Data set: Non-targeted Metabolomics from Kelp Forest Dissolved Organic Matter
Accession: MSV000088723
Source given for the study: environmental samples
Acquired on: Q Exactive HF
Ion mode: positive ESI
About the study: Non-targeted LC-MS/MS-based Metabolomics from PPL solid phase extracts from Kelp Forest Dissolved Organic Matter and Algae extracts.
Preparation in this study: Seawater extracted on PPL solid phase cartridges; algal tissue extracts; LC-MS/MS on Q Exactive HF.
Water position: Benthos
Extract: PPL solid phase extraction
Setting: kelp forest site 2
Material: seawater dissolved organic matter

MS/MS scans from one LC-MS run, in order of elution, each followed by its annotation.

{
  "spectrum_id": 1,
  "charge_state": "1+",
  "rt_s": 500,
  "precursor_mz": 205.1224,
  "ms2": [[205.122, 100, "C13H17O2+ (precursor)"], [145.101, 57, "C11H13+ loss of C2H4O2"], [159.117, 45, "C12H15+ loss of CH2O2"], [95.049, 31, "C6H7O+"], [131.086, 23, "C10H11+ loss of C3H6O2"], [187.112, 22, "C13H15O+ loss of H2O"], [163.112, 21, "C11H15O+ loss of C2H2O"], [145.065, 17, "C10H9O+ loss of C3H8O"], [105.070, 17, "C8H9+"], [117.070, 17, "C9H9+ loss of C4H8O2"], [121.029, 16, "C7H5O2+ loss of C6H12"], [177.127, 16, "C12H17O+ loss of CO"], [159.081, 16, "C11H11O+ loss of C2H6O"], [119.085, 16, "C9H11+ loss of C4H6O2"], [107.086, 15, "C8H11+ loss of C5H6O2"], [177.091, 13, "C11H13O2+ loss of C2H4"], [149.096, 13, "C10H13O+ loss of C3H4O"], [121.101, 13, "C9H13+ loss of C4H4O2"], [135.080, 12, "C9H11O+ loss of C4H6O"], [163.075, 12, "C10H11O2+ loss of C3H6"], [149.060, 12, "C9H9O2+ loss of C4H8"], [93.070, 11, "C7H9+"]]
}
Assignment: Composition C13H17O2+; not identified further. Confidence 1.00.

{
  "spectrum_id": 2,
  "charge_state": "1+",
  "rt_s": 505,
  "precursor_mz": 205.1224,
  "ms2": [[205.122, 100, "C13H17O2+ (precursor)"], [145.101, 42, "C11H13+ loss of C2H4O2"], [159.117, 31, "C12H15+ loss of CH2O2"], [131.086, 23, "C10H11+ loss of C3H6O2"], [187.112, 21, "C13H15O+ loss of H2O"], [163.112, 15, "C11H15O+ loss of C2H2O"], [105.070, 14, "C8H9+"], [177.128, 14, "C12H17O+ loss of CO"], [119.086, 14, "C9H11+ loss of C4H6O2"], [135.081, 13, "C9H11O+ loss of C4H6O"], [107.086, 12, "C8H11+ loss of C5H6O2"], [177.091, 12, "C11H13O2+ loss of C2H4"], [145.065, 12, "C10H9O+ loss of C3H8O"], [159.081, 11, "C11H11O+ loss of C2H6O"], [149.096, 11, "C10H13O+ loss of C3H4O"], [190.099, 10, "C12H14O2+•"], [121.065, 10, "C8H9O+ loss of C5H8O"], [117.070, 9, "C9H9+ loss of C4H8O2"], [163.075, 9, "C10H11O2+ loss of C3H6"], [187.075, 9], [149.060, 8, "C9H9O2+ loss of C4H8"], [121.101, 8, "C9H13+ loss of C4H4O2"]]
}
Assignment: Composition C13H17O2+; not identified further. Confidence 1.00.

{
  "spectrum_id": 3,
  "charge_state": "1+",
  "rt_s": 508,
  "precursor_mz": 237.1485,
  "ms2": [[205.122, 100, "C13H17O2+ loss of CH4O"], [177.127, 71, "C12H17O+ loss of C2H4O2"], [149.133, 16, "C11H17+ loss of C3H4O3"], [159.117, 16, "C12H15+ loss of C2H6O3"], [163.112, 12, "C11H15O+ loss of C3H6O2"], [121.101, 11, "C9H13+"], [107.086, 9, "C8H11+"], [177.091, 9, "C11H13O2+ loss of C3H8O"], [149.096, 9, "C10H13O+ loss of C4H8O2"], [145.101, 9, "C11H13+ loss of C3H8O3"], [135.081, 8, "C9H11O+"], [93.070, 7, "C7H9+"], [55.019, 7, "C3H3O+"], [119.086, 7, "C9H11+"], [135.117, 6, "C10H15+"], [187.112, 6, "C13H15O+ loss of CH6O2"], [131.086, 6, "C10H11+"], [133.101, 6, "C10H13+"], [121.065, 5, "C8H9O+"], [163.075, 5, "C10H11O2+ loss of C4H10O"], [213.922, 4], [55.935, 4]]
}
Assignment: C14H21O3+; most likely C14H20O3 as [M+H]+. No structure assigned. Confidence 0.91.

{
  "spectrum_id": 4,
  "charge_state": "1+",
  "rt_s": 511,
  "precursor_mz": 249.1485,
  "ms2": [[189.128, 100, "C13H17O+ loss of C2H4O2"], [217.122, 76, "C14H17O2+ loss of CH4O"], [171.117, 64, "C13H15+ loss of C2H6O3"], [161.096, 58, "C11H13O+ loss of C4H8O2"], [133.101, 46, "C10H13+"], [119.086, 46, "C9H11+"], [189.092, 42, "C12H13O2+ loss of C3H8O"], [175.112, 38, "C12H15O+ loss of C3H6O2"], [249.149, 36, "C15H21O3+ (precursor)"], [175.075, 35, "C11H11O2+ loss of C4H10O"], [143.086, 31, "C11H11+"], [147.117, 31, "C11H15+"], [191.143, 29, "C13H19O+ loss of C2H2O2"], [105.070, 29, "C8H9+"], [231.176, 27], [157.101, 25, "C12H13+ loss of C3H8O3"], [145.102, 24, "C11H13+"], [147.080, 24, "C10H11O+"], [161.132, 24, "C12H17+ loss of C3H4O3"], [107.086, 24, "C8H11+"], [59.050, 23, "C3H7O+"], [189.164, 19]]
}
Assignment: Composition C15H21O3+; not identified further. Confidence 1.00.

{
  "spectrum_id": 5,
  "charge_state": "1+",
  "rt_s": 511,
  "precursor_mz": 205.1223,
  "ms2": [[205.122, 100, "C13H17O2+ (precursor)"], [145.101, 20, "C11H13+ loss of C2H4O2"], [159.117, 18, "C12H15+ loss of CH2O2"], [131.086, 12, "C10H11+ loss of C3H6O2"], [187.112, 11, "C13H15O+ loss of H2O"], [177.128, 9, "C12H17O+ loss of CO"], [135.081, 9, "C9H11O+ loss of C4H6O"], [163.112, 9, "C11H15O+ loss of C2H2O"], [145.065, 7, "C10H9O+ loss of C3H8O"], [163.076, 7, "C10H11O2+ loss of C3H6"], [105.070, 7, "C8H9+"], [121.101, 6, "C9H13+ loss of C4H4O2"], [149.096, 6, "C10H13O+ loss of C3H4O"], [149.060, 6, "C9H9O2+ loss of C4H8"], [117.070, 6, "C9H9+ loss of C4H8O2"], [107.086, 6, "C8H11+ loss of C5H6O2"], [121.065, 5, "C8H9O+ loss of C5H8O"], [93.070, 5, "C7H9+"], [177.091, 5, "C11H13O2+ loss of C2H4"], [147.080, 5, "C10H11O+ loss of C3H6O"], [135.044, 5, "C8H7O2+ loss of C5H10"], [187.076, 4]]
}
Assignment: Composition C13H17O2+; not identified further. Confidence 1.00.

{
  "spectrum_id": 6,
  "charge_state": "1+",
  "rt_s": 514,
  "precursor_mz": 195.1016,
  "ms2": [[195.101, 100, "C11H15O3+ (precursor)"], [163.075, 46, "C10H11O2+ loss of CH4O"], [71.050, 20, "C4H7O+"], [135.080, 13, "C9H11O+ loss of C2H4O2"], [153.055, 13, "C8H9O3+ loss of C3H6"], [135.044, 9, "C8H7O2+ loss of C3H8O"], [165.091, 9, "C10H13O2+ loss of CH2O"], [167.070, 8, "C9H11O3+ loss of C2H4"], [107.086, 8, "C8H11+ loss of C3H4O3"], [93.070, 7, "C7H9+"], [95.086, 6, "C7H11+"], [121.029, 6, "C7H5O2+ loss of C4H10O"], [79.055, 5, "C6H7+"], [123.044, 5, "C7H7O2+ loss of C4H8O"], [121.065, 4, "C8H9O+ loss of C3H6O2"], [135.117, 4], [93.034, 3, "C6H5O+"], [91.055, 3, "C7H7+"], [121.102, 3, "C9H13+ loss of C2H2O3"], [57.034, 3, "C3H5O+"], [149.096, 2, "C10H13O+ loss of CH2O2"], [67.055, 2, "C5H7+"]]
}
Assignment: Composition C11H15O3+; not identified further. Confidence 1.00.

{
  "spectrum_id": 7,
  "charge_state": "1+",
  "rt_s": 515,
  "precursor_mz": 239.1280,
  "ms2": [[207.102, 100, "C12H15O3+ loss of CH4O"], [115.039, 28, "C5H7O3+"], [179.107, 17, "C11H15O2+ loss of C2H4O2"], [119.086, 12, "C9H11+"], [151.075, 11, "C9H11O2+ loss of C4H8O2"], [133.102, 8, "C10H13+"], [161.096, 7, "C11H13O+ loss of C2H6O3"], [89.060, 7, "C4H9O2+"], [165.091, 6, "C10H13O2+ loss of C3H6O2"], [95.086, 6, "C7H11+"], [161.133, 6, "C12H17+ loss of CH2O4"], [87.044, 6, "C4H7O2+"], [179.143, 5], [109.101, 5, "C8H13+"], [183.118, 5], [109.065, 5, "C7H9O+"], [151.112, 5, "C10H15O+ loss of C3H4O3"], [137.097, 5, "C9H13O+"], [147.117, 4, "C11H15+ loss of C2H4O4"], [211.111, 4], [105.070, 4, "C8H9+"], [179.069, 4]]
}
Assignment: C13H19O4+; most likely C13H18O4 as [M+H]+. No structure assigned. Confidence 0.82.

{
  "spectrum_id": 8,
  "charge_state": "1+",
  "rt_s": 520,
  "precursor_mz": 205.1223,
  "ms2": [[205.122, 100, "C13H17O2+ (precursor)"], [159.117, 45, "C12H15+ loss of CH2O2"], [145.101, 26, "C11H13+ loss of C2H4O2"], [187.112, 25, "C13H15O+ loss of H2O"], [131.086, 21, "C10H11+ loss of C3H6O2"], [163.111, 16, "C11H15O+ loss of C2H2O"], [107.086, 15, "C8H11+ loss of C5H6O2"], [119.086, 15, "C9H11+ loss of C4H6O2"], [117.069, 11, "C9H9+ loss of C4H8O2"], [177.127, 10, "C12H17O+ loss of CO"], [135.081, 10, "C9H11O+ loss of C4H6O"], [105.070, 9, "C8H9+"], [93.070, 8, "C7H9+"], [145.065, 8, "C10H9O+ loss of C3H8O"], [135.117, 7, "C10H15+ loss of C3H2O2"], [177.090, 7], [91.055, 7, "C7H7+"], [121.101, 7, "C9H13+ loss of C4H4O2"], [159.080, 6, "C11H11O+ loss of C2H6O"], [121.065, 6, "C8H9O+ loss of C5H8O"], [149.096, 6, "C10H13O+ loss of C3H4O"], [161.096, 5, "C11H13O+ loss of C2H4O"]]
}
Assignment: Composition C13H17O2+; not identified further. Confidence 1.00.

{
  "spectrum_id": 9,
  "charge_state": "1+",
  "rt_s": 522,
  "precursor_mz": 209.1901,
  "ms2": [[209.190, 100, "C14H25O+ (precursor)"], [153.127, 42, "C10H17O+ loss of C4H8"], [107.086, 40, "C8H11+"], [135.117, 36, "C10H15+ loss of C4H10O"], [95.086, 35, "C7H11+"], [125.096, 33, "C8H13O+ loss of C6H12"], [149.096, 25], [57.071, 24, "C4H9+"], [83.086, 20, "C6H11+"], [121.101, 19, "C9H13+ loss of C5H12O"], [85.102, 18, "C6H13+"], [109.102, 17, "C8H13+"], [93.070, 17, "C7H9+"], [135.080, 17], [111.081, 12, "C7H11O+ loss of C7H14"], [167.143, 12, "C11H19O+ loss of C3H6"], [69.071, 12, "C5H9+"], [81.070, 11, "C6H9+"], [149.132, 11, "C11H17+ loss of C3H8O"], [131.086, 11], [83.050, 9, "C5H7O+"], [55.055, 9, "C4H7+"]]
}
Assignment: Composition C14H25O+; not identified further. Confidence 1.00.

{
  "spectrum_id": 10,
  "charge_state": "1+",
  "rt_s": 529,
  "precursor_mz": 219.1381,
  "ms2": [[219.138, 100, "C14H19O2+ (precursor)"], [159.117, 50, "C12H15+ loss of C2H4O2"], [131.086, 30, "C10H11+ loss of C4H8O2"], [159.081, 28, "C11H11O+ loss of C3H8O"], [145.101, 27, "C11H13+ loss of C3H6O2"], [173.133, 27, "C13H17+ loss of CH2O2"], [177.091, 15, "C11H13O2+ loss of C3H6"], [163.076, 14, "C10H11O2+ loss of C4H8"], [173.097, 14, "C12H13O+ loss of C2H6O"], [191.107, 13, "C12H15O2+ loss of C2H4"], [119.086, 13, "C9H11+"], [121.101, 12, "C9H13+ loss of C5H6O2"], [133.101, 12, "C10H13+ loss of C4H6O2"], [105.070, 12, "C8H9+"], [177.128, 12, "C12H17O+ loss of C2H2O"], [117.070, 11, "C9H9+"], [161.096, 11, "C11H13O+ loss of C3H6O"], [201.127, 10], [107.086, 10, "C8H11+"], [191.143, 10, "C13H19O+ loss of CO"], [93.070, 10, "C7H9+"], [149.096, 8, "C10H13O+ loss of C4H6O"]]
}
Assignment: Composition C14H19O2+; not identified further. Confidence 1.00.

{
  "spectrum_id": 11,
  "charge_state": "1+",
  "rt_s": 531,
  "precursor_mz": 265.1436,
  "ms2": [[81.071, 100, "C6H9+"], [205.122, 60, "C13H17O2+ loss of C2H4O2"], [137.133, 38, "C10H17+"], [187.111, 33, "C13H15O+ loss of C2H6O3"], [159.116, 29, "C12H15+"], [145.101, 28, "C11H13+"], [247.169, 25], [107.086, 23, "C8H11+"], [131.086, 23, "C10H11+"], [177.128, 21, "C12H17O+ loss of C3H4O3"], [219.047, 21], [69.071, 21, "C5H9+"], [191.107, 20, "C12H15O2+ loss of C3H6O2"], [95.086, 20, "C7H11+"], [173.096, 19, "C12H13O+ loss of C3H8O3"], [163.112, 18, "C11H15O+"], [159.081, 17, "C11H11O+"], [121.102, 17, "C9H13+"], [219.175, 17], [205.086, 17, "C12H13O3+ loss of C3H8O"], [133.101, 16, "C10H13+"], [149.096, 16, "C10H13O+"]]
}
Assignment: Composition C15H21O4+; not identified further. Confidence 1.00.

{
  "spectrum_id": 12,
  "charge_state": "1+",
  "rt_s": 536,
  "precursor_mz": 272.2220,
  "ms2": [[240.196, 100, "C14H26NO2+ loss of CH4O"], [180.175, 24, "C12H22N+ loss of C3H8O3"], [226.181, 18, "C13H24NO2+ loss of C2H6O"], [74.097, 9, "C4H12N+"], [150.076, 8], [110.058, 8], [121.101, 6, "C9H13+"], [81.071, 5, "C6H9+"], [83.086, 5, "C6H11+"], [163.148, 5, "C12H19+"], [100.076, 4, "C5H10NO+"], [124.112, 4, "C8H14N+"]]
}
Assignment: C15H30NO3+; most likely C15H29NO3 as [M+H]+. No structure assigned. Confidence 0.97.

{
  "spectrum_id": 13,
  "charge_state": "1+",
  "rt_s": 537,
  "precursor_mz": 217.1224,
  "ms2": [[217.123, 100, "C14H17O2+ (precursor)"], [171.117, 44, "C13H15+ loss of CH2O2"], [157.101, 33, "C12H13+ loss of C2H4O2"], [143.085, 24, "C11H11+ loss of C3H6O2"], [189.128, 22, "C13H17O+ loss of CO"], [175.112, 19, "C12H15O+ loss of C2H2O"], [199.112, 18, "C14H15O+ loss of H2O"], [119.086, 16, "C9H11+ loss of C5H6O2"], [175.076, 14, "C11H11O2+ loss of C3H6"], [189.091, 14, "C12H13O2+ loss of C2H4"], [133.102, 13, "C10H13+ loss of C4H4O2"], [131.086, 13, "C10H11+ loss of C4H6O2"], [173.133, 13, "C13H17+ loss of CO2"], [105.070, 12, "C8H9+"], [159.117, 11, "C12H15+ loss of C2H2O2"], [171.081, 11, "C12H11O+ loss of C2H6O"], [147.081, 11, "C10H11O+ loss of C4H6O"], [161.096, 11, "C11H13O+ loss of C3H4O"], [156.093, 10, "C12H12+•"], [81.071, 10, "C6H9+"], [199.148, 9], [145.101, 9, "C11H13+ loss of C3H4O2"]]
}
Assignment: Composition C14H17O2+; not identified further. Confidence 0.99.

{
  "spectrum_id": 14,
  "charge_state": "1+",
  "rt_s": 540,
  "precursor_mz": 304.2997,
  "ms2": [[304.299, 100, "C21H38N+ (precursor)"], [91.055, 88, "C7H7+"], [212.237, 43, "C14H30N+ loss of C7H8"], [58.066, 31, "C3H8N+"]]
}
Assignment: Benzododecinium, CCCCCCCCCCCC[N+](C)(C)Cc1ccccc1 or a close isomer (C21H38N, [M]+). Likely class: Benzene and substituted derivatives. Confidence 0.97.
Ranked candidates for C21H38N [M]+: Benzododecinium, CCCCCCCCCCCC[N+](C)(C)Cc1ccccc1 0.97 | not listed 0.03

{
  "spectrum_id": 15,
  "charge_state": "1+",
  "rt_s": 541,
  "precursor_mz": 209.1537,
  "ms2": [[209.153, 100, "C13H21O2+ (precursor)"], [57.071, 13, "C4H9+"], [153.091, 12, "C9H13O2+ loss of C4H8"], [181.122, 7, "C11H17O2+ loss of C2H4"], [149.096, 5, "C10H13O+ loss of C3H8O"], [135.080, 5, "C9H11O+ loss of C4H10O"], [125.060, 5, "C7H9O2+ loss of C6H12"], [125.096, 5, "C8H13O+ loss of C5H8O"], [107.086, 4, "C8H11+"], [93.070, 3, "C7H9+"], [135.117, 3, "C10H15+ loss of C3H6O2"], [121.101, 3, "C9H13+ loss of C4H8O2"], [149.133, 2, "C11H17+ loss of C2H4O2"], [131.085, 2, "C10H11+ loss of C3H10O2"], [95.086, 2, "C7H11+"], [117.960, 2], [153.127, 2, "C10H17O+ loss of C3H4O"], [69.070, 2, "C5H9+"], [149.060, 2], [166.078, 2], [83.086, 2, "C6H11+"], [181.159, 2, "C12H21O+ loss of CO"]]
}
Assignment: Composition C13H21O2+; not identified further. Confidence 1.00.

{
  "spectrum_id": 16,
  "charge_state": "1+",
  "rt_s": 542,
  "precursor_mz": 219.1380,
  "ms2": [[173.133, 100, "C13H17+ loss of CH2O2"], [219.138, 56, "C14H19O2+ (precursor)"], [145.101, 40, "C11H13+ loss of C3H6O2"], [131.086, 29, "C10H11+ loss of C4H8O2"], [191.143, 16, "C13H19O+ loss of CO"], [119.086, 11, "C9H11+"], [159.117, 7, "C12H15+ loss of C2H4O2"], [105.070, 7, "C8H9+"], [158.109, 6], [107.086, 6, "C8H11+"], [133.101, 6, "C10H13+ loss of C4H6O2"], [147.117, 5, "C11H15+ loss of C3H4O2"], [117.070, 5, "C9H9+"], [159.080, 5, "C11H11O+ loss of C3H8O"], [121.101, 5, "C9H13+ loss of C5H6O2"], [201.127, 4, "C14H17O+ loss of H2O"], [177.091, 4, "C11H13O2+ loss of C3H6"]]
}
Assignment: Composition C14H19O2+; not identified further. Confidence 1.00.

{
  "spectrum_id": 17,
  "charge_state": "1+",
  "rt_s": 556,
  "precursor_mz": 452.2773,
  "ms2": [[74.097, 100, "C4H12N+"], [311.259, 38, "C19H35O3+"], [57.071, 11, "C4H9+"], [69.070, 10, "C5H9+"], [81.070, 9, "C6H9+"], [95.086, 8, "C7H11+"], [121.102, 7, "C9H13+"], [97.101, 5, "C7H13+"], [93.070, 4, "C7H9+"]]
}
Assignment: Fragments are those of a lysophosphatidylethanolamine. Mass fits LPE 16:1, C21H42NO7P, as [M+H]+.

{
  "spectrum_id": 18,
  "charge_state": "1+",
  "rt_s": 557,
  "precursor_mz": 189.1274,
  "ms2": [[189.127, 100, "C13H17O+ (precursor)"], [145.101, 27, "C11H13+ loss of C2H4O"], [147.117, 23, "C11H15+ loss of C2H2O"], [171.117, 19, "C13H15+ loss of H2O"], [119.086, 13, "C9H11+ loss of C4H6O"], [133.101, 11, "C10H13+ loss of C3H4O"], [105.070, 10, "C8H9+ loss of C5H8O"], [156.093, 9, "C12H12+•"], [143.086, 8, "C11H11+ loss of C2H6O"], [161.096, 8, "C11H13O+ loss of C2H4"], [147.080, 8, "C10H11O+ loss of C3H6"], [131.086, 5, "C10H11+ loss of C3H6O"], [168.055, 5], [129.070, 5, "C10H9+ loss of C3H8O"], [161.133, 4, "C12H17+ loss of CO"], [174.104, 4, "C12H14O+•"], [161.059, 3], [171.080, 3], [91.055, 3, "C7H7+ loss of C6H10O"], [117.070, 3, "C9H9+ loss of C4H8O"], [107.086, 3, "C8H11+ loss of C5H6O"], [130.078, 2]]
}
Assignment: Composition C13H17O+; not identified further. Confidence 1.00.

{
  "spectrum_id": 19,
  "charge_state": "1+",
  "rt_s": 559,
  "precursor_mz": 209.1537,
  "ms2": [[111.117, 100, "C8H15+ loss of C5H6O2"], [69.071, 65, "C5H9+"], [99.044, 30, "C5H7O2+"], [209.154, 28, "C13H21O2+ (precursor)"], [93.070, 21, "C7H9+"], [149.096, 20, "C10H13O+ loss of C3H8O"], [107.086, 18, "C8H11+"], [135.117, 17, "C10H15+ loss of C3H6O2"], [135.080, 16, "C9H11O+ loss of C4H10O"], [117.960, 15], [79.055, 13, "C6H7+"], [121.101, 12, "C9H13+ loss of C4H8O2"], [149.133, 12, "C11H17+ loss of C2H4O2"], [194.109, 12], [85.029, 9, "C4H5O2+"], [81.070, 8, "C6H9+"], [191.143, 8, "C13H19O+ loss of H2O"], [55.055, 8, "C4H7+"], [181.101, 8], [121.065, 8, "C8H9O+ loss of C5H12O"], [153.091, 7, "C9H13O2+ loss of C4H8"], [149.059, 7]]
}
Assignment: Composition C13H21O2+; not identified further. Confidence 0.99.

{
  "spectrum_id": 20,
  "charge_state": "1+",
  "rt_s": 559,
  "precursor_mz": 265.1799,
  "ms2": [[57.071, 100, "C4H9+"], [265.180, 68, "C16H25O3+ (precursor)"], [191.107, 18, "C12H15O2+ loss of C4H10O"], [205.122, 17, "C13H17O2+ loss of C3H8O"], [145.101, 16, "C11H13+"], [163.112, 14, "C11H15O+"], [209.116, 14], [187.112, 12, "C13H15O+ loss of C3H10O2"], [163.075, 11, "C10H11O2+"], [159.117, 10, "C12H15+"], [131.086, 10, "C10H11+"], [219.174, 9], [105.070, 9, "C8H9+"], [81.070, 9, "C6H9+"], [191.143, 8], [121.101, 8, "C9H13+"], [173.096, 8], [107.086, 8, "C8H11+"], [95.086, 8, "C7H11+"], [135.080, 7, "C9H11O+"], [149.096, 7, "C10H13O+"], [119.086, 7, "C9H11+"]]
}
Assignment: Composition C16H25O3+; not identified further. Confidence 1.00.

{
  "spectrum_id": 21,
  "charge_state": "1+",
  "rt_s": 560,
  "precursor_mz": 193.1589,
  "ms2": [[193.159, 100, "C13H21O+ (precursor)"], [133.101, 26, "C10H13+ loss of C3H8O"], [119.086, 22, "C9H11+ loss of C4H10O"], [105.070, 20, "C8H9+ loss of C5H12O"], [97.065, 18, "C6H9O+ loss of C7H12"], [123.081, 16, "C8H11O+ loss of C5H10"], [109.065, 15, "C7H9O+ loss of C6H12"], [137.096, 13, "C9H13O+ loss of C4H8"], [175.148, 13, "C13H19+ loss of H2O"], [109.101, 13, "C8H13+ loss of C5H8O"], [147.117, 12, "C11H15+ loss of C2H6O"], [69.070, 12, "C5H9+"], [107.086, 10, "C8H11+ loss of C5H10O"], [135.117, 10, "C10H15+ loss of C3H6O"], [95.086, 9, "C7H11+ loss of C6H10O"], [133.065, 9], [91.055, 8, "C7H7+"], [151.075, 8], [121.101, 8, "C9H13+ loss of C4H8O"], [83.050, 8, "C5H7O+"], [81.070, 8, "C6H9+"], [135.081, 7, "C9H11O+ loss of C4H10"]]
}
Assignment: Composition C13H21O+; not identified further. Confidence 1.00.

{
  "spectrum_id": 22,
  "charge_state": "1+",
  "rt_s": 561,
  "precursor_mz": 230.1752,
  "ms2": [[130.086, 100, "C6H12NO2+"], [70.066, 85, "C4H8N+"], [69.070, 30, "C5H9+"], [144.102, 29, "C7H14NO2+ loss of C5H10O"], [102.055, 25, "C4H8NO2+"], [162.112, 21], [58.066, 19, "C3H8N+"], [98.060, 12, "C5H8NO+"], [72.081, 11, "C4H10N+"], [112.076, 11, "C6H10NO+"], [88.076, 11, "C4H10NO+"], [219.273, 7], [88.040, 7, "C3H6NO2+"], [87.044, 7, "C4H7O2+"], [219.249, 7], [57.071, 6, "C4H9+"], [202.130, 5], [60.045, 5, "C2H6NO+"], [184.121, 5]]
}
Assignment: Composition C12H24NO3+; not identified further. Confidence 0.99.

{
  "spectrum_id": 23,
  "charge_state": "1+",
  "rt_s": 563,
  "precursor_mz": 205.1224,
  "ms2": [[205.122, 100, "C13H17O2+ (precursor)"], [145.101, 59, "C11H13+ loss of C2H4O2"], [123.081, 47, "C8H11O+ loss of C5H6O"], [131.086, 30, "C10H11+ loss of C3H6O2"], [159.117, 29, "C12H15+ loss of CH2O2"], [187.112, 26, "C13H15O+ loss of H2O"], [135.081, 24, "C9H11O+ loss of C4H6O"], [163.112, 18, "C11H15O+ loss of C2H2O"], [107.086, 17, "C8H11+ loss of C5H6O2"], [163.075, 15, "C10H11O2+ loss of C3H6"], [121.101, 15, "C9H13+ loss of C4H4O2"], [159.081, 15, "C11H11O+ loss of C2H6O"], [119.086, 15, "C9H11+ loss of C4H6O2"], [105.070, 14, "C8H9+"], [121.065, 12, "C8H9O+ loss of C5H8O"], [117.070, 12, "C9H9+ loss of C4H8O2"], [149.096, 11, "C10H13O+ loss of C3H4O"], [145.065, 11, "C10H9O+ loss of C3H8O"], [93.070, 11, "C7H9+"], [187.149, 10], [133.101, 10, "C10H13+ loss of C3H4O2"], [149.059, 9, "C9H9O2+ loss of C4H8"]]
}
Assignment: Composition C13H17O2+; not identified further. Confidence 1.00.

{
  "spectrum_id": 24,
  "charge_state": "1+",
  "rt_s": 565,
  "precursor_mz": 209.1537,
  "ms2": [[209.153, 100, "C13H21O2+ (precursor)"], [107.086, 17, "C8H11+"], [121.102, 14, "C9H13+ loss of C4H8O2"], [93.070, 14, "C7H9+"], [149.096, 13, "C10H13O+ loss of C3H8O"], [117.960, 13], [135.117, 12, "C10H15+ loss of C3H6O2"], [149.133, 11, "C11H17+ loss of C2H4O2"], [194.110, 10], [135.081, 10, "C9H11O+ loss of C4H10O"], [181.101, 8], [95.086, 7, "C7H11+"], [163.148, 6, "C12H19+ loss of CH2O2"], [191.143, 6, "C13H19O+ loss of H2O"], [79.054, 6, "C6H7+"], [121.065, 6, "C8H9O+ loss of C5H12O"], [135.970, 5], [81.070, 5, "C6H9+"], [191.106, 5], [167.085, 5], [153.091, 5, "C9H13O2+ loss of C4H8"], [109.101, 5, "C8H13+"]]
}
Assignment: Composition C13H21O2+; not identified further. Confidence 1.00.

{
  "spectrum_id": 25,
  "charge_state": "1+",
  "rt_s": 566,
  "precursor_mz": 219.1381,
  "ms2": [[219.138, 100, "C14H19O2+ (precursor)"], [159.117, 49, "C12H15+ loss of C2H4O2"], [173.133, 48, "C13H17+ loss of CH2O2"], [145.101, 40, "C11H13+ loss of C3H6O2"], [201.127, 33, "C14H17O+ loss of H2O"], [131.086, 27, "C10H11+ loss of C4H8O2"], [119.086, 25, "C9H11+"], [159.081, 25, "C11H11O+ loss of C3H8O"], [95.086, 23, "C7H11+"], [105.070, 23, "C8H9+"], [133.101, 20, "C10H13+ loss of C4H6O2"], [147.117, 19, "C11H15+ loss of C3H4O2"], [177.127, 17, "C12H17O+ loss of C2H2O"], [121.102, 17, "C9H13+ loss of C5H6O2"], [149.096, 17, "C10H13O+ loss of C4H6O"], [57.071, 16, "C4H9+"], [203.143, 16], [117.070, 15, "C9H9+"], [81.070, 14, "C6H9+"], [89.060, 14], [173.096, 14, "C12H13O+ loss of C2H6O"], [107.086, 13, "C8H11+"]]
}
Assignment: Composition C14H19O2+; not identified further. Confidence 1.00.
